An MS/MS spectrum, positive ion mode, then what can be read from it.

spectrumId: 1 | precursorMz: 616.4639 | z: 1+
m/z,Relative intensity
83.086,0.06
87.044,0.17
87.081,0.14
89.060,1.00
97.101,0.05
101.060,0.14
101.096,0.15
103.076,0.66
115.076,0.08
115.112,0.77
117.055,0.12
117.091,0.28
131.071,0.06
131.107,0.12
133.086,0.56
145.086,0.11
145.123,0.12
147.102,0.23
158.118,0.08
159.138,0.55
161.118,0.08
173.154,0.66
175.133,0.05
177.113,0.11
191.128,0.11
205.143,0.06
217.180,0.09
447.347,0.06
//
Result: C30H66NO11+; most likely C30H62O11 as [M+NH4]+. No structure assigned. Likely class: Organooxygen compounds. RT 9.8 min.
Assigned peaks: 83.086 = C6H11+ | 87.044 = C4H7O2+ | 87.081 = C5H11O+ | 89.060 = C4H9O2+ | 97.101 = C7H13+ | 101.060 = C5H9O2+ | 101.096 = C6H13O+ | 103.076 = C5H11O2+ | 115.076 = C6H11O2+ | 115.112 = C7H15O+ | 117.055 = C5H9O3+ | 117.091 = C6H13O2+ | 131.071 = C6H11O3+ | 131.107 = C7H15O2+ | 145.086 = C7H13O3+ | 145.123 = C8H17O2+ | 147.102 = C7H15O3+ | 158.118 = C8H16NO2+ | 159.138 = C9H19O2+ | 161.118 = C8H17O3+ | 173.154 = C10H21O2+ | 175.133 = C9H19O3+ | 177.113 = C8H17O4+ | 191.128 = C9H19O4+ | 205.143 = C10H21O4+ | 217.180 = C12H25O3+

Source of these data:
Source given for the study: environmental samples
Acquired on: Q Exactive
Material: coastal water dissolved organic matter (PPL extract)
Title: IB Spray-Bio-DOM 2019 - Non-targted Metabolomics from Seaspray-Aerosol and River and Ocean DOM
